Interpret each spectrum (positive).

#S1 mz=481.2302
MZ=86.097 i=33 assignment=C5H12N+
MZ=120.081 i=24 assignment=C8H10N+
MZ=166.087 i=77 assignment=C9H12NO2+
MZ=167.091 i=11
MZ=201.123 i=100 assignment=C9H17N2O3+
MZ=202.125 i=11
MZ=207.113 i=18 assignment=C11H15N2O2+
MZ=229.117 i=25
MZ=253.118 i=44 assignment=C12H17N2O4+
MZ=316.148 i=11
Likely formula C22H32N4O8 ([M+H]+, ion C22H33N4O8+). Class: Polypeptides. Elutes at 229 s.
Structure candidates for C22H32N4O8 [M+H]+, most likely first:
- CC(C)CC(NC(=O)C(N)CC(=O)O)C(=O)NC(CO)C(=O)NC(Cc1ccccc1)C(=O)O (in silico), p=8%
- CCC(C)C(NC(=O)C(N)CC(=O)O)C(=O)NC(CO)C(=O)NC(Cc1ccccc1)C(=O)O (in silico), p=6%
- not listed, p=86%

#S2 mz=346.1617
MZ=72.081 i=57 assignment=C4H10N+
MZ=86.097 i=41 assignment=C5H12N+
MZ=88.038 i=29
MZ=114.091 i=100 assignment=C6H12NO+
MZ=116.071 i=47 assignment=C5H10NO2+
MZ=124.039 i=60 assignment=C6H6NO2+
MZ=129.102 i=31 assignment=C6H13N2O+
MZ=142.086 i=32 assignment=C7H12NO2+
MZ=145.060 i=27 assignment=C5H9N2O3+
MZ=170.045 i=35 assignment=C7H8NO4+
Likely formula C14H23N3O7 ([M+H]+, ion C14H24N3O7+). Elutes at 193 s.
Structure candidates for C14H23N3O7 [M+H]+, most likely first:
- CC(=O)NC(C(=O)NC(CC(=O)O)C(=O)NC(C)C(=O)O)C(C)C (in silico), p=16%
- CC(=O)NC(C(=O)NC(C)C(=O)NC(CC(=O)O)C(=O)O)C(C)C, p=5%
- not listed, p=79%

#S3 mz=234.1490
MZ=144.081 i=10 assignment=C10H10N+ (loss of C4H10O2)
MZ=145.089 i=33 assignment=C10H11N+•
MZ=172.076 i=57 assignment=C11H10NO+ (loss of C3H10O)
MZ=173.082 i=63
MZ=186.092 i=34 assignment=C12H12NO+ (loss of C2H8O)
MZ=188.106 i=15 assignment=C12H14NO+ (loss of C2H6O)
MZ=189.076 i=8
MZ=201.116 i=100 assignment=C13H15NO+•
MZ=202.117 i=12
MZ=216.138 i=12 assignment=C14H18NO+ (loss of H2O)
The ion is C14H20NO2+. Class: Indoles and derivatives. Elutes at 244 s.

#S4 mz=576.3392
MZ=120.081 i=100 assignment=C8H10N+
MZ=121.084 i=13
MZ=173.129 i=12 assignment=C8H17N2O2+
MZ=183.113 i=14 assignment=C9H15N2O2+
MZ=201.124 i=19 assignment=C9H17N2O3+
MZ=229.155 i=13 assignment=C11H21N2O3+
MZ=233.164 i=15 assignment=C12H19N5+•
MZ=330.182 i=61 assignment=C18H24N3O3+
MZ=348.193 i=24
MZ=433.281 i=16 assignment=C23H37N4O4+
Likely formula C29H45N5O7 ([M+H]+, ion C29H46N5O7+). Class: Polypeptides. Elutes at 262 s.
Structure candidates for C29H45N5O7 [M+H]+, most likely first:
- CCC(C)C(NC(=O)C(CC(C)C)NC(=O)C(CO)NC(=O)C(N)Cc1ccccc1)C(=O)N1CCCC1C(=O)O (in silico), p=6%
- CCC(C)C(NC(=O)C(N)Cc1ccccc1)C(=O)NC(CO)C(=O)NC(C(=O)N1CCCC1C(=O)O)C(C)CC (in silico), p=4%
- not listed, p=90%

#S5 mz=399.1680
MZ=115.959 i=7
MZ=120.079 i=14
MZ=125.071 i=28 assignment=C6H9N2O+
MZ=153.068 i=28 assignment=C7H14KO+
MZ=167.077 i=7
MZ=175.040 i=8 assignment=C10H7O3+
MZ=195.076 i=100 assignment=C9H11N2O3+
MZ=196.077 i=7
MZ=283.058 i=22
MZ=382.241 i=11
The ion is C20H28KN2O4+. This ion alone may not settle the call. Elutes at 236 s.

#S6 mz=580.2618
MZ=126.022 i=19 assignment=C2H8NO3S+
MZ=161.135 i=11 assignment=C9H21S+
MZ=208.065 i=15
MZ=215.180 i=16 assignment=C16H23+
MZ=321.261 i=12 assignment=C21H37S+
MZ=339.268 i=21 assignment=C24H35O+
MZ=340.266 i=14 assignment=C20H38NOS+
MZ=464.283 i=100
MZ=465.284 i=33
MZ=466.284 i=15 assignment=C22H44NO7S+
Level 3: C26H45NO9S2 | [M+H]+ | CC(CCC(=O)NCCS(=O)(=O)O)C1CCC2C3CCC4CC(OS(=O)(=O)O)CCC4(C)C3CC(O)C12C or isomer The spectrum does not separate it from CC(CCC(=O)NCCS(=O)(=O)O)C1CCC2C3C(O)CC4CC(OS(=O)(=O)O)CCC4(C)C3CCC12C. Elutes at 288 s.

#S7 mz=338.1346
MZ=84.082 i=11 assignment=C5H10N+
MZ=116.071 i=8 assignment=C5H10NO2+
MZ=120.081 i=100 assignment=C8H10N+
MZ=127.051 i=9 assignment=C5H7N2O2+
MZ=129.100 i=8
MZ=136.075 i=11
MZ=166.086 i=36 assignment=C9H12NO2+
MZ=173.056 i=13 assignment=C6H9N2O4+
MZ=235.108 i=22 assignment=C12H15N2O3+
MZ=281.114 i=8 assignment=C13H17N2O5+ (loss of C2H3NO)
Likely formula C15H19N3O6 ([M+H]+, ion C15H20N3O6+). Elutes at 184 s.
Structure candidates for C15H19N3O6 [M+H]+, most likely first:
- Gly-Asp-Phe, NCC(=O)NC(CC(=O)O)C(=O)NC(Cc1ccccc1)C(=O)O, p=54%
- not listed, p=46%

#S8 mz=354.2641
MZ=81.070 i=83 assignment=C6H9+
MZ=95.086 i=94 assignment=C7H11+
MZ=107.086 i=77 assignment=C8H11+
MZ=119.086 i=63 assignment=C9H11+
MZ=121.101 i=73 assignment=C9H13+
MZ=133.102 i=69 assignment=C10H13+
MZ=135.117 i=100 assignment=C10H15+
MZ=147.117 i=91 assignment=C11H15+
MZ=161.132 i=71 assignment=C12H17+
MZ=215.179 i=75
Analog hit: Deoxycholic acid | CC(CCC(=O)O)C1CCC2C3CCC4CC(O)CCC4(C)C3CC(O)C12C | [M+NH4]+ | delta -56.0626 | -C4H8. That gives C20H32O4 ([M+NH4]+). The scaffold is a hypothesis. Elutes at 340 s.

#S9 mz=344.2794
MZ=85.029 i=100 assignment=C4H5O2+
MZ=144.102 i=14 assignment=C7H14NO2+
MZ=180.101 i=44 assignment=C10H14NO2+
MZ=183.177 i=8
MZ=204.037 i=8
MZ=222.044 i=8
MZ=284.200 i=9
MZ=285.203 i=29
MZ=286.206 i=9
MZ=344.278 i=38 assignment=precursor
The ion is C19H38NO4+. Class: Fatty Acyls. Elutes at 345 s.

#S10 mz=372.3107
MZ=85.029 i=100 assignment=C4H5O2+
MZ=123.117 i=9 assignment=C9H15+
MZ=145.103 i=8
MZ=149.130 i=9
MZ=253.200 i=7
MZ=261.186 i=8
MZ=313.240 i=22
MZ=355.260 i=9
MZ=357.278 i=8
MZ=372.312 i=63 assignment=precursor
The ion is C21H42NO4+. Class: Fatty Acyls. Elutes at 375 s.

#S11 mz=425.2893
MZ=95.086 i=21 assignment=C7H11+
MZ=133.101 i=23 assignment=C10H13+
MZ=145.099 i=23
MZ=157.101 i=23 assignment=C12H13+
MZ=159.119 i=23
MZ=171.118 i=20
MZ=227.180 i=100 assignment=C17H23+
MZ=353.248 i=51 assignment=C24H33O2+ (loss of H8O4)
MZ=354.251 i=28
MZ=371.258 i=71 assignment=C24H35O3+ (loss of 3 H2O)
Likely formula C24H40O6 ([M+H]+, ion C24H41O6+). Class: Steroids and steroid derivatives. Elutes at 294 s.
Structure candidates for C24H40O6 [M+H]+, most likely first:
- CC(CCC(=O)O)C1CCC2C3C(O)C(O)C4CC(O)CCC4(C)C3CC(O)C12C, p=17%
- CC(CCC(=O)O)C1(O)CCC2C3C(O)CC4CC(O)CCC4(C)C3CC(O)C21C, p=12%
- CC(CCC(=O)O)C1C(O)CC2C3C(O)CC4CC(O)CCC4(C)C3CC(O)C21C, p=8%
- 1beta-Hydroxycholic acid, CC(CCC(=O)O)C1CCC2C3C(O)CC4CC(O)CC(O)C4(C)C3CC(O)C12C, p=8%
- not listed, p=55%

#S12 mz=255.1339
MZ=84.081 i=14 assignment=C5H10N+
MZ=94.066 i=7 assignment=C6H8N+
MZ=120.081 i=11 assignment=C8H10N+
MZ=133.088 i=13 assignment=C9H11N+•
MZ=146.097 i=10 assignment=C10H12N+
MZ=148.112 i=100 assignment=C10H14N+
MZ=149.116 i=11
MZ=158.096 i=12 assignment=C11H12N+ (loss of CH7NO4)
MZ=175.123 i=28 assignment=C11H15N2+ (loss of CH4O4)
MZ=176.108 i=5 assignment=C11H14NO+ (loss of CH5NO3)
Likely formula C12H18N2O4 ([M+H]+, ion C12H19N2O4+). Elutes at 176 s.
Structure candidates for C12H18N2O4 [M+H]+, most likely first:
- pyrraline, NC(CCCCn1c(C=O)ccc1CO)C(=O)O, p=30%
- not listed, p=70%

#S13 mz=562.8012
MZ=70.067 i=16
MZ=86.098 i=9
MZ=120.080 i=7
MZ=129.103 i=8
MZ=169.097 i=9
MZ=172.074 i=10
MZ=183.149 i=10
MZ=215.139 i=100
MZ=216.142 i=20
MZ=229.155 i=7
Not annotated. Elutes at 248 s.

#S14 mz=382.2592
MZ=85.030 i=44
MZ=91.055 i=9 assignment=C7H7+
MZ=93.071 i=10 assignment=C7H9+
MZ=95.088 i=7
MZ=119.085 i=16 assignment=C9H11+
MZ=144.102 i=19 assignment=C7H14NO2+
MZ=161.134 i=18
MZ=223.062 i=8
MZ=232.118 i=100 assignment=C10H18NO5+
MZ=382.259 i=34 assignment=precursor
Fragments are those of a acylcarnitine. Mass fits CAR 14:3;O, C21H35NO5, as [M+H]+. Elutes at 314 s.

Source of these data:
Organism or sample type: Acinonyx jubatus
Mass spectrometer: maXis
This injection: material: feces; method: C18 positive ESI maXis; treatment: original diet (Special Beef); health: healthy
Dataset: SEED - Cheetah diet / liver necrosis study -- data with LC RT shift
